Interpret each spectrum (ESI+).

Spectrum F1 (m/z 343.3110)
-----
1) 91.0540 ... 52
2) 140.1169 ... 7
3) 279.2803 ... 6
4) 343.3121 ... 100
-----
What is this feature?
Composition C23H39N2+; not identified further. tR 588 s.
Annotated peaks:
91.0540 C7H7+
343.3121 C23H39N2+ precursor

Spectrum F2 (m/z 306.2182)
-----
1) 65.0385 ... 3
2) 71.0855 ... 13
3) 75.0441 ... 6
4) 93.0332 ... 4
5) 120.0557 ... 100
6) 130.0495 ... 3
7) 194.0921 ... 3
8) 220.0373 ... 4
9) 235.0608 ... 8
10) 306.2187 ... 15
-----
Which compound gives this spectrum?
C17H28N3O2+; most likely C17H27N3O2 as [M+H]+. No structure assigned. Likely class: Benzotriazoles. tR 597 s.
Annotated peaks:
71.0855 C5H11+
75.0441 C3H7O2+
93.0332 C6H5O+
120.0557 C6H6N3+
306.2187 C17H28N3O2+ precursor
Ranked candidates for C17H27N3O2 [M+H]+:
CCCCC(CC)COCC(O)Cn1nnc2ccccc21 (in silico) 0.15
none of these 0.85

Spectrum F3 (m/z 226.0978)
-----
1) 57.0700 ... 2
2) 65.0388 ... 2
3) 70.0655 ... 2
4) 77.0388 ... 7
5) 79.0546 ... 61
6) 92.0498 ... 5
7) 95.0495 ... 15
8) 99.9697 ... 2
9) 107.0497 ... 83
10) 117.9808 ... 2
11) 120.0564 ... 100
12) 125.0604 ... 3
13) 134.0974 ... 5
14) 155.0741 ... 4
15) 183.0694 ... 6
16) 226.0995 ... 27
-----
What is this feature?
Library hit: Drometrizole; C13H11N3O; [M+H]+; Cc1ccc(O)c(-n2nc3ccccc3n2)c1. tR 618 s.
Annotated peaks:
65.0388 C5H5+
77.0388 C6H5+ phenyl
79.0546 C6H7+
92.0498 C6H6N+
95.0495 C6H7O+
107.0497 C7H7O+ (piece *c1cc(C)ccc1O)
120.0564 C6H6N3+ (piece *n1nc2ccccc2n1)
226.0995 C13H12N3O+ precursor

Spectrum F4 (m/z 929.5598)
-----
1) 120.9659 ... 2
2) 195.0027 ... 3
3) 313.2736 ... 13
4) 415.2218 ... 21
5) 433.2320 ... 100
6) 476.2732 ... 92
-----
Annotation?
Composition C42H88N2NaO14P2+; not identified further. tR 616 s.
Annotated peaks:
476.2732 C21H44NNaO7P+

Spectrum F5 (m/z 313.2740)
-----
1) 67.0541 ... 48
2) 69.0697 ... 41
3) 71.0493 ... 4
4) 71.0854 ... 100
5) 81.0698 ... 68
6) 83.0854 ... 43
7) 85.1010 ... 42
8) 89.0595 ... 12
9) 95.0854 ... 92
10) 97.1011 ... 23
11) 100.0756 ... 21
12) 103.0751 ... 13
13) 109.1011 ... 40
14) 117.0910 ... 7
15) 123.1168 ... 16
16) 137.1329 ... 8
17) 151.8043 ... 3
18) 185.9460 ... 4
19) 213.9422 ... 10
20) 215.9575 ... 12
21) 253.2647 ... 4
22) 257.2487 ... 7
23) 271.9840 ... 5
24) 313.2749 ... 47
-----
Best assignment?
Composition C19H37O3+; not identified further. tR 607 s.
Annotated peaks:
67.0541 C5H7+
69.0697 C5H9+
71.0854 C5H11+
81.0698 C6H9+
83.0854 C6H11+
85.1010 C6H13+
95.0854 C7H11+
97.1011 C7H13+
103.0751 C5H11O2+
109.1011 C8H13+
117.0910 C6H13O2+
123.1168 C9H15+
137.1329 C10H17+
313.2749 C19H37O3+ precursor

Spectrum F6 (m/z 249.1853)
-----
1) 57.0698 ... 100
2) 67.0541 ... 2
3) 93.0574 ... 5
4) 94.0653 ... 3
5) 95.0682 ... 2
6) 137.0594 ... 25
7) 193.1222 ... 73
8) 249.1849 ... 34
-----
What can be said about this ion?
Composition C16H25O2+; not identified further. tR 600 s.
Annotated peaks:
57.0698 C4H9+
137.0594 C8H9O2+
193.1222 C12H17O2+
249.1849 C16H25O2+ precursor

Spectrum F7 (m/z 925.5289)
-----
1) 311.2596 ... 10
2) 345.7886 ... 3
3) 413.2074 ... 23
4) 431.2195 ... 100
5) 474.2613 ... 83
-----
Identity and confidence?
Composition C42H84N2NaO14P2+; not identified further. tR 583 s.
Annotated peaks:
311.2596 C22H33N+•

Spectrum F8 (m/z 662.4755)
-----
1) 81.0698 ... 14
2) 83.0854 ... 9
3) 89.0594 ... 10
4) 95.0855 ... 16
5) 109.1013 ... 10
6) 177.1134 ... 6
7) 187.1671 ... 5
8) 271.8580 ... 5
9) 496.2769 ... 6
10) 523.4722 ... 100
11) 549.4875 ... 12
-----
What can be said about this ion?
Composition C35H69NO8P+; not identified further. tR 610 s.
Annotated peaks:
81.0698 C6H9+
83.0854 C6H11+
95.0855 C7H11+
109.1013 C8H13+
523.4722 C33H63O4+

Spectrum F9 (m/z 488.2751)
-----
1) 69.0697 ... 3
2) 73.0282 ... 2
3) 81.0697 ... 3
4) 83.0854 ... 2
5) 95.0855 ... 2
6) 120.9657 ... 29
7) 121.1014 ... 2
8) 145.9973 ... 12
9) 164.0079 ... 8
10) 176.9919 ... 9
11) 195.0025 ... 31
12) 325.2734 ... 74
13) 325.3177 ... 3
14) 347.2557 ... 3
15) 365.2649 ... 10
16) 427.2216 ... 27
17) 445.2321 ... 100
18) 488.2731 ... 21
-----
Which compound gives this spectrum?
C22H44NNaO7P+; most likely C22H44NO7P as [M+Na]+. No structure assigned. tR 608 s.
Annotated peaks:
145.9973 C2H6NNaO3P+
164.0079 C2H8NNaO4P+
176.9919 C3H7NaO5P+
195.0025 C3H9NaO6P+
325.2734 C20H37O3+
365.2649 C20H38NaO4+
427.2216 C20H37NaO6P+
445.2321 C20H39NaO7P+
488.2731 C22H44NNaO7P+ precursor

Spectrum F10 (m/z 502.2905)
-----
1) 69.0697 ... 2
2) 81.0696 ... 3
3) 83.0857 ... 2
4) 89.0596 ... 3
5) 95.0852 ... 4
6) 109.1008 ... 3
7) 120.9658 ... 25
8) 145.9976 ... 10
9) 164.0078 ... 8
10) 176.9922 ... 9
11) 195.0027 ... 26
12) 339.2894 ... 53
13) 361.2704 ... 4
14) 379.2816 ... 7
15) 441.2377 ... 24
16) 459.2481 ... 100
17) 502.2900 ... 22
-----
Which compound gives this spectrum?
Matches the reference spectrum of LPE 18:1: C23H46NO7P, ion [M+Na]+. tR 623 s.
Annotated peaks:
145.9976 C2H6NNaO3P+
164.0078 C2H8NNaO4P+
176.9922 C3H7NaO5P+
195.0027 C3H9NaO6P+
339.2894 C21H39O3+
361.2704 C21H38NaO3+
379.2816 C21H40NaO4+
441.2377 C21H39NaO6P+
459.2481 C21H41NaO7P+
502.2900 C23H46NNaO7P+ precursor

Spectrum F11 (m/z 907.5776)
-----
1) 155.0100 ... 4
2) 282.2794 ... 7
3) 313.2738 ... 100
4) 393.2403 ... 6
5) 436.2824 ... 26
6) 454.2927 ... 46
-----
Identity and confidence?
Composition C42H89N2O14P2+; not identified further. tR 616 s.
Annotated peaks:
282.2794 C18H36NO+
313.2738 C19H37O3+
393.2403 C19H38O6P+
436.2824 C21H43NO6P+
454.2927 C21H45NO7P+

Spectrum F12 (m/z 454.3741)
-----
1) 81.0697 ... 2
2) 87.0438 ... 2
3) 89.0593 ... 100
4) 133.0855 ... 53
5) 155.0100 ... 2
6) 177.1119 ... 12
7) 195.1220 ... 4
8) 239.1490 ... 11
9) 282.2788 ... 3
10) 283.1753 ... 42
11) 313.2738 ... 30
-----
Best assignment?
C23H52NO7+; most likely C23H48O7 as [M+NH4]+. No structure assigned. tR 631 s.
Annotated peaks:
89.0593 C4H9O2+
177.1119 C8H17O4+
195.1220 C8H19O5+
239.1490 C10H23O6+
283.1753 C12H27O7+
Ranked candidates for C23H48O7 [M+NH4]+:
CCCCCCCCCCCOCCOCCOCCOCCOCCOCCO 0.13
CCCCCCCCCC(C)OCCOCCOCCOCCOCCOCCO (in silico) 0.11
CCCCCCC(CCCC)OCCOCCOCCOCCOCCOCCO 0.03
CCCCCCCCC(CC)OCCOCCOCCOCCOCCOCCO (in silico) 0.03
none of these 0.70

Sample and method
Organism or sample type: Escherichia coli
Instrument: Orbitrap ID-X
Preparation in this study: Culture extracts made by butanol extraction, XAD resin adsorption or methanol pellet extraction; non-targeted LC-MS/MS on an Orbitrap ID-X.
Extract: methanol pellet extraction
Method: Orbitrap ID-X LC-MS/MS
Project: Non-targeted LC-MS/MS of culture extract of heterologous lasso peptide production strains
Keywords: Lasso Peptides, Heterologous Production, Natural Products
Repository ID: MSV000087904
